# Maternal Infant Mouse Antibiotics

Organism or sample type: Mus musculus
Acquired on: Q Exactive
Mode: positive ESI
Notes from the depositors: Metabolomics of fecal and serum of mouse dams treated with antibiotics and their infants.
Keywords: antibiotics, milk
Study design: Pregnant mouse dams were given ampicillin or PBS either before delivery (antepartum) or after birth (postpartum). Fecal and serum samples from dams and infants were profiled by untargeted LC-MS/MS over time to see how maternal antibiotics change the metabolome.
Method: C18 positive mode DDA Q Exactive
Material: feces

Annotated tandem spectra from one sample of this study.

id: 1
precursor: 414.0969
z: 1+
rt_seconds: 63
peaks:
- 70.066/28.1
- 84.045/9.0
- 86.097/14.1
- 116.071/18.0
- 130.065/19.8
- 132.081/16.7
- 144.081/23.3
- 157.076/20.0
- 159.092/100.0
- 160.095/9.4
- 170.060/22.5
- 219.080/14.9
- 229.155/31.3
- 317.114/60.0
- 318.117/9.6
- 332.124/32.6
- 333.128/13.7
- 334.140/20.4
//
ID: C16H20N3O8S+; most likely C16H19N3O8S as [M+H]+. No structure assigned. Class: Carboxylic acids and derivatives.
Candidates for C16H19N3O8S [M+H]+, with the chance of each: O=C(O)CCC(NC(=O)C(Cc1c[nH]c2ccccc12)NS(=O)(=O)O)C(=O)O (in silico) (7%); NC(Cc1c[nH]c2ccccc12)C(=O)NC(CCC(=O)OS(=O)(=O)O)C(=O)O (in silico) (4%); NC(Cc1cn(S(=O)(=O)O)c2ccccc12)C(=O)NC(CCC(=O)O)C(=O)O (in silico) (3%); not listed (86%)
Peak formulas, by exact mass: 70.066 = C4H8N+; 84.045 = C4H6NO+; 86.097 = C5H12N+; 116.071 = C5H10NO2+; 130.065 = C9H8N+; 132.081 = C9H10N+; 144.081 = C10H10N+; 157.076 = C10H9N2+; 159.092 = C10H11N2+; 317.114 = C16H17N2O5+ loss of H3NO3S; 332.124 = C16H18N3O5+ loss of H2O3S; 334.140 = C16H20N3O5+ loss of SO3

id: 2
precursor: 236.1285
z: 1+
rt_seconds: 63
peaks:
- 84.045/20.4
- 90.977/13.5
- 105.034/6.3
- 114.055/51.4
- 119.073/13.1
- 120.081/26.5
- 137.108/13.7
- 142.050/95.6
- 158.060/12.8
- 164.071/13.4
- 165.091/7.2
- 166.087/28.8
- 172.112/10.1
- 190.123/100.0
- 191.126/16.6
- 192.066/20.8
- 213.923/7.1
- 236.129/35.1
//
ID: C13H18NO3+; most likely C13H17NO3 as [M+H]+. No structure assigned. Class: Carboxylic acids and derivatives.
Peak formulas, by exact mass: 84.045 = C4H6NO+; 105.034 = C7H5O+; 114.055 = C5H8NO2+; 119.073 = C8H9N+•; 120.081 = C8H10N+; 142.050 = C6H8NO3+ loss of C7H10; 158.060 = C10H8NO+ loss of C3H10O2; 164.071 = C9H10NO2+ loss of C4H8O; 165.091 = C10H13O2+ loss of C3H5NO; 166.087 = C9H12NO2+ loss of C4H6O; 172.112 = C12H14N+ loss of CH2O2 + H2O; 190.123 = C12H16NO+ loss of CH2O2; 192.066 = C10H10NO3+ loss of C3H8; 236.129 = C13H18NO3+ precursor

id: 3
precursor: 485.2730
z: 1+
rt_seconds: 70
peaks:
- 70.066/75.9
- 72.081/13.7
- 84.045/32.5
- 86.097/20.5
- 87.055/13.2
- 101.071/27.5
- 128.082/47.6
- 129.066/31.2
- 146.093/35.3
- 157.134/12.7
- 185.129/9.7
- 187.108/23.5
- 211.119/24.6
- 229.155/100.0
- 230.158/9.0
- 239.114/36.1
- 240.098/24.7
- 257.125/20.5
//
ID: Ion formula C21H37N6O7+; adduct and structure open. Class: Polypeptides.
Peak formulas, by exact mass: 70.066 = C4H8N+; 72.081 = C4H10N+; 84.045 = C4H6NO+; 86.097 = C5H12N+; 87.055 = C3H7N2O+; 101.071 = C4H9N2O+; 128.082 = C5H10N3O+; 129.066 = C5H9N2O2+; 146.093 = C5H12N3O2+; 157.134 = C8H17N2O+; 185.129 = C9H17N2O2+; 187.108 = C8H15N2O3+; 211.119 = C9H15N4O2+; 229.155 = C11H21N2O3+; 240.098 = C10H14N3O4+; 257.125 = C10H17N4O4+

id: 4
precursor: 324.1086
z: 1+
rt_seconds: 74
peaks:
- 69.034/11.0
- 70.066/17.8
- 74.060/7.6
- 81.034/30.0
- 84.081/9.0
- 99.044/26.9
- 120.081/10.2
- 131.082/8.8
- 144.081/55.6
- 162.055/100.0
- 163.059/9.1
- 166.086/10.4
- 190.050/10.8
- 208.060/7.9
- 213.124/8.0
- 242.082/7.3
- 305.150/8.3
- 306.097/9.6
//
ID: Ion formula C15H18NO7+; adduct and structure open.
Peak formulas, by exact mass: 69.034 = C4H5O+; 70.066 = C4H8N+; 74.060 = C3H8NO+; 81.034 = C5H5O+; 84.081 = C5H10N+; 99.044 = C5H7O2+; 120.081 = C8H10N+; 144.081 = C10H10N+; 162.055 = C9H8NO2+; 166.086 = C9H12NO2+; 190.050 = C10H8NO3+; 208.060 = C10H10NO4+; 242.082 = C14H12NO3+ loss of CH6O4; 306.097 = C15H16NO6+ loss of H2O

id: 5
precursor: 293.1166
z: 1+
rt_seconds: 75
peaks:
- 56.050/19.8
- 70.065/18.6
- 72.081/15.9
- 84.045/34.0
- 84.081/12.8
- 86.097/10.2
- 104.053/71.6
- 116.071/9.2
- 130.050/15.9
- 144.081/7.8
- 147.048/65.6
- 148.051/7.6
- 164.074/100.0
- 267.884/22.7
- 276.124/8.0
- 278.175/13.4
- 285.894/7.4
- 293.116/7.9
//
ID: C11H21N2O5S+; most likely C11H20N2O5S as [M+H]+. No structure assigned. Class: Carboxylic acids and derivatives.
Candidates for C11H20N2O5S [M+H]+, with the chance of each: COC(=O)C(CCSC)NC(=O)CCC(N)C(=O)O (in silico) (22%); not listed (78%)
Peak formulas, by exact mass: 56.050 = C3H6N+; 70.065 = C4H8N+; 72.081 = C4H10N+; 84.045 = C4H6NO+; 84.081 = C5H10N+; 86.097 = C5H12N+; 104.053 = C4H10NS+; 116.071 = C5H10NO2+; 130.050 = C5H8NO3+; 144.081 = C10H10N+; 147.048 = C6H11O2S+; 164.074 = C6H14NO2S+; 293.116 = C11H21N2O5S+ precursor

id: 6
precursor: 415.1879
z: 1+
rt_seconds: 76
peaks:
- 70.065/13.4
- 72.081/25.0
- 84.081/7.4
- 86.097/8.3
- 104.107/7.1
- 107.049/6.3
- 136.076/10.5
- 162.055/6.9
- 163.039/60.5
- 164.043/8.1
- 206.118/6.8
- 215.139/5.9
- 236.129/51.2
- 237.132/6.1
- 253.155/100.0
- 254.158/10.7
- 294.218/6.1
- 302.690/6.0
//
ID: C22H27N2O6+; most likely C22H26N2O6 as [M+H]+. No structure assigned. Class: Cinnamic acids and derivatives.
Candidates for C22H26N2O6 [M+H]+, with the chance of each: O=C(C=Cc1ccc(O)c(O)c1)NCCCCNC(=O)CCc1ccc(O)c(O)c1 (in silico) (22%); not listed (78%)
Peak formulas, by exact mass: 70.065 = C4H8N+; 72.081 = C4H10N+; 84.081 = C5H10N+; 86.097 = C5H12N+; 104.107 = C5H14NO+; 107.049 = C7H7O+; 136.076 = C8H10NO+; 162.055 = C9H8NO2+; 163.039 = C9H7O3+; 206.118 = C12H16NO2+; 215.139 = C10H19N2O3+; 236.129 = C13H18NO3+; 253.155 = C13H21N2O3+

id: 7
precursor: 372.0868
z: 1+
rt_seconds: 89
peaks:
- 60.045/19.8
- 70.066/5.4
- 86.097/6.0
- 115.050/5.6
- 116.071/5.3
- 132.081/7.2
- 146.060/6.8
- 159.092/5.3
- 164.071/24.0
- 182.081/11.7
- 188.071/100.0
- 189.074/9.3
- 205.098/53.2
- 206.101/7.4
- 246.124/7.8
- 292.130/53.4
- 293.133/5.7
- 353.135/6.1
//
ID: C14H18N3O7S+; most likely C14H17N3O7S as [M+H]+. No structure assigned. Class: Carboxylic acids and derivatives.
Candidates for C14H17N3O7S [M+H]+, with the chance of each: NC(COS(=O)(=O)O)C(=O)NC(Cc1c[nH]c2ccccc12)C(=O)O (in silico) (21%); not listed (79%)
Peak formulas, by exact mass: 60.045 = C2H6NO+; 70.066 = C4H8N+; 86.097 = C5H12N+; 115.050 = C4H7N2O2+; 116.071 = C5H10NO2+; 132.081 = C9H10N+; 146.060 = C9H8NO+; 159.092 = C10H11N2+; 164.071 = C9H10NO2+; 182.081 = C9H12NO3+; 188.071 = C11H10NO2+; 205.098 = C11H13N2O2+; 246.124 = C13H16N3O2+; 292.130 = C14H18N3O4+ loss of SO3

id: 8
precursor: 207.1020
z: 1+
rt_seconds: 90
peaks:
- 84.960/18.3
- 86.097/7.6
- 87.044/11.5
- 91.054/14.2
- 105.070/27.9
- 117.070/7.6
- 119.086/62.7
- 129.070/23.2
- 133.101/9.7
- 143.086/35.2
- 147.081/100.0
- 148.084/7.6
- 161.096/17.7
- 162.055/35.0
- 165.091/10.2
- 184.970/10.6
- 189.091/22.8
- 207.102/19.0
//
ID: Ion formula C12H15O3+; adduct and structure open.
Peak formulas, by exact mass: 87.044 = C4H7O2+; 91.054 = C7H7+; 105.070 = C8H9+; 117.070 = C9H9+ loss of C3H6O3; 119.086 = C9H11+ loss of C3H4O3; 129.070 = C10H9+ loss of C2H6O3; 133.101 = C10H13+ loss of C2H2O3; 143.086 = C11H11+ loss of CH2O2 + H2O; 147.081 = C10H11O+ loss of C2H4O2; 161.096 = C11H13O+ loss of CH2O2; 165.091 = C10H13O2+ loss of C2H2O; 189.091 = C12H13O2+ loss of H2O; 207.102 = C12H15O3+ precursor

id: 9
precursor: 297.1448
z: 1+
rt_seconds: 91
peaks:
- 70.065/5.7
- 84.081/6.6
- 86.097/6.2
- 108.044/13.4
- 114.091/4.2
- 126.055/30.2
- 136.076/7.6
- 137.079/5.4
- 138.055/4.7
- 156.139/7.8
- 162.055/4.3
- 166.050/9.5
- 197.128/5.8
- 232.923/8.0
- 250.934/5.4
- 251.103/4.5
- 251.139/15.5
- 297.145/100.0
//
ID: C14H21N2O5+; most likely C14H20N2O5 as [M+H]+. No structure assigned.
Peak formulas, by exact mass: 70.065 = C4H8N+; 84.081 = C5H10N+; 86.097 = C5H12N+; 108.044 = C6H6NO+; 114.091 = C6H12NO+; 126.055 = C6H8NO2+; 136.076 = C8H10NO+; 138.055 = C7H8NO2+; 156.139 = C9H18NO+; 162.055 = C9H8NO2+; 166.050 = C8H8NO3+; 197.128 = C10H17N2O2+; 251.103 = C12H15N2O4+ loss of C2H6O; 251.139 = C13H19N2O3+ loss of CH2O2; 297.145 = C14H21N2O5+ precursor

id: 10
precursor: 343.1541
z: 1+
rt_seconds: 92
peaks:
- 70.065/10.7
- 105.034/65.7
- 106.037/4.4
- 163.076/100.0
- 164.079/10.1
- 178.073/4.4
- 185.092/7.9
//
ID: Unassigned.

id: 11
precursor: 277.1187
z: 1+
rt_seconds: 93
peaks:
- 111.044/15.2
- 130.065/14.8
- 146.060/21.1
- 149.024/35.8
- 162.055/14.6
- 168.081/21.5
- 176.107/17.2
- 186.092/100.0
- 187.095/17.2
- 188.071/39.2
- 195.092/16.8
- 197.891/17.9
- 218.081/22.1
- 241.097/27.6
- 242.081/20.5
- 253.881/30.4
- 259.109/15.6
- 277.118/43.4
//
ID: C14H17N2O4+; most likely C14H16N2O4 as [M+H]+. No structure assigned.
Peak formulas, by exact mass: 111.044 = C6H7O2+; 130.065 = C9H8N+; 146.060 = C9H8NO+; 149.024 = C8H5O3+; 162.055 = C9H8NO2+; 168.081 = C12H10N+; 176.107 = C11H14NO+; 186.092 = C12H12NO+ loss of C2H5NO3; 188.071 = C11H10NO2+ loss of C3H7NO2; 195.092 = C13H11N2+ loss of CH6O4; 218.081 = C12H12NO3+ loss of C2H5NO; 241.097 = C14H13N2O2+ loss of 2 H2O; 242.081 = C14H12NO3+ loss of H2O + NH3; 277.118 = C14H17N2O4+ precursor

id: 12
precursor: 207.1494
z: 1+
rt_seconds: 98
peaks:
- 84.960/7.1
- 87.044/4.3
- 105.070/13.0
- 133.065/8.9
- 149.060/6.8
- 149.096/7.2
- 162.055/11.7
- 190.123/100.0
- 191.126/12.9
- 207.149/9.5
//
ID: Ion formula C12H19N2O+; adduct and structure open.
Peak formulas, by exact mass: 105.070 = C8H9+; 133.065 = C9H9O+ loss of C3H10N2; 149.096 = C10H13O+ loss of C2H6N2; 190.123 = C12H16NO+ loss of NH3; 207.149 = C12H19N2O+ precursor

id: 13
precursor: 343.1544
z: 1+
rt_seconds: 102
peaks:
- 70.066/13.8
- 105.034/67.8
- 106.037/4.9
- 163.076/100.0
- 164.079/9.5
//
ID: Unassigned.

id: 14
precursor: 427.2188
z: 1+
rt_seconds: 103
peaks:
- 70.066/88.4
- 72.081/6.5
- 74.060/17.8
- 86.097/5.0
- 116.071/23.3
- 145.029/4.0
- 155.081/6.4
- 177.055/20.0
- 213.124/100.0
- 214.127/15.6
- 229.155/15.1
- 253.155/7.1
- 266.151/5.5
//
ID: C19H31N4O7+; most likely C19H30N4O7 as [M+H]+. No structure assigned. Class: Polypeptides.
Candidates for C19H30N4O7 [M+H]+, with the chance of each: CC(=O)NC(C)C(=O)NC(C(=O)N1CCCC1C(=O)N1CCCC1C(=O)O)C(C)O (in silico) (20%); not listed (80%)
Peak formulas, by exact mass: 70.066 = C4H8N+; 72.081 = C4H10N+; 74.060 = C3H8NO+; 86.097 = C5H12N+; 116.071 = C5H10NO2+; 145.029 = C9H5O2+; 155.081 = C7H11N2O2+; 177.055 = C10H9O3+; 213.124 = C10H17N2O3+; 229.155 = C11H21N2O3+; 253.155 = C13H21N2O3+; 266.151 = C13H20N3O3+

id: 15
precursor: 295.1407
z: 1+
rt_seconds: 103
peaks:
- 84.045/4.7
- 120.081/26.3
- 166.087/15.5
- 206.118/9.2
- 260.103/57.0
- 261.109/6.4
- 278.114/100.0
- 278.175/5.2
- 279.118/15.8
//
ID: C13H19N4O4+; most likely C13H15N3O4 as [M+NH4]+. No structure assigned.
Peak formulas, by exact mass: 84.045 = C4H6NO+; 120.081 = C8H10N+; 166.087 = C9H12NO2+; 206.118 = C12H16NO2+ loss of CH3N3O2; 260.103 = C13H14N3O3+ loss of H2O + NH3; 278.114 = C13H16N3O4+ loss of NH3

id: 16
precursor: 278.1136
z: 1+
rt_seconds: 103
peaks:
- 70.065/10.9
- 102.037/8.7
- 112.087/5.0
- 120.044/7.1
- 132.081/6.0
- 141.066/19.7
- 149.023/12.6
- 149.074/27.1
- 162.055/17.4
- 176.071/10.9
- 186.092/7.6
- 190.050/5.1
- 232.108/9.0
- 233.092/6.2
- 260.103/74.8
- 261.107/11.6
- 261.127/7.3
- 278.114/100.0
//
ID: Ion formula C13H16N3O4+; adduct and structure open.
Peak formulas, by exact mass: 70.065 = C4H8N+; 112.087 = C5H10N3+; 120.044 = C7H6NO+; 132.081 = C9H10N+; 141.066 = C6H9N2O2+; 149.023 = C8H5O3+; 162.055 = C9H8NO2+; 176.071 = C10H10NO2+; 186.092 = C12H12NO+ loss of CH4N2O3; 190.050 = C10H8NO3+ loss of C3H8N2O; 232.108 = C12H14N3O2+ loss of CH2O2; 233.092 = C12H13N2O3+ loss of CH3NO; 260.103 = C13H14N3O3+ loss of H2O; 278.114 = C13H16N3O4+ precursor

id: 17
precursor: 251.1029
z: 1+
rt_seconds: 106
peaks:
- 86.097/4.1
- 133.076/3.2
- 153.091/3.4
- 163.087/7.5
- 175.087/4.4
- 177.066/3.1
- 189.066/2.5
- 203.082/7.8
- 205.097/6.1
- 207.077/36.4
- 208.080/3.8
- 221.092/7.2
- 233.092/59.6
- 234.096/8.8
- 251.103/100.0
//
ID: Ion formula C12H15N2O4+; adduct and structure open.
Peak formulas, by exact mass: 133.076 = C8H9N2+; 153.091 = C9H13O2+ loss of C3H2N2O2; 163.087 = C9H11N2O+ loss of C3H4O3; 175.087 = C10H11N2O+ loss of C2H4O3; 177.066 = C9H9N2O2+ loss of C3H6O2; 189.066 = C10H9N2O2+ loss of C2H6O2; 203.082 = C11H11N2O2+ loss of CH4O2; 205.097 = C11H13N2O2+ loss of CH2O2; 207.077 = C10H11N2O3+ loss of C2H4O; 221.092 = C11H13N2O3+ loss of CH2O; 233.092 = C12H13N2O3+ loss of H2O; 251.103 = C12H15N2O4+ precursor

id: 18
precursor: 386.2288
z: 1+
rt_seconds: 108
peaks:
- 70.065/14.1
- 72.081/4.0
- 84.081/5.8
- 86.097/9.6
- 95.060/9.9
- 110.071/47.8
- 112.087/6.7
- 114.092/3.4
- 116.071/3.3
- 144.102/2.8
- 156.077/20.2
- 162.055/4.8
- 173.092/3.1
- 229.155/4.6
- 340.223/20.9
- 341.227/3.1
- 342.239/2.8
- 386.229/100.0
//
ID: Tentative composition C18H32N3O6+.
Peak formulas, by exact mass: 70.065 = C4H8N+; 72.081 = C4H10N+; 84.081 = C5H10N+; 86.097 = C5H12N+; 95.060 = C5H7N2+; 110.071 = C5H8N3+; 112.087 = C5H10N3+; 114.092 = C6H12NO+; 116.071 = C5H10NO2+; 144.102 = C7H14NO2+; 156.077 = C6H10N3O2+; 162.055 = C9H8NO2+; 173.092 = C7H13N2O3+; 229.155 = C11H21N2O3+; 340.223 = C17H30N3O4+ loss of CH2O2; 342.239 = C17H32N3O4+ loss of CO2; 386.229 = C18H32N3O6+ precursor

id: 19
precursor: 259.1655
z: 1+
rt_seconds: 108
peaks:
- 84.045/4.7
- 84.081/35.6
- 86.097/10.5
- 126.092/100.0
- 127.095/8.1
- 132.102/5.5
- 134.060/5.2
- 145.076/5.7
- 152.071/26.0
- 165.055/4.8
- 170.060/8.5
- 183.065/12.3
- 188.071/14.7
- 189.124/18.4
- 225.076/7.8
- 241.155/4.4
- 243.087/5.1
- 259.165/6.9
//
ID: C12H23N2O4+; most likely C12H22N2O4 as [M+H]+. No structure assigned. Class: Carboxylic acids and derivatives.
Candidates for C12H22N2O4 [M+H]+, with the chance of each: CCCC(=O)NC(CCCCNC(C)=O)C(=O)O (in silico) (7%); CCCC(=O)NCCCCC(NC(C)=O)C(=O)O (in silico) (5%); not listed (88%)
Peak formulas, by exact mass: 84.045 = C4H6NO+; 84.081 = C5H10N+; 86.097 = C5H12N+; 126.092 = C7H12NO+; 132.102 = C6H14NO2+; 134.060 = C8H8NO+; 145.076 = C9H9N2+; 189.124 = C8H17N2O3+ loss of C4H6O; 241.155 = C12H21N2O3+ loss of H2O; 259.165 = C12H23N2O4+ precursor

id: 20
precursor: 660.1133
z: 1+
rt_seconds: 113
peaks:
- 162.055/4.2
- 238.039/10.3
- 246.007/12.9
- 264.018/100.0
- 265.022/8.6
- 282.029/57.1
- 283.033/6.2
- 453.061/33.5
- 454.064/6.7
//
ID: Unknown.
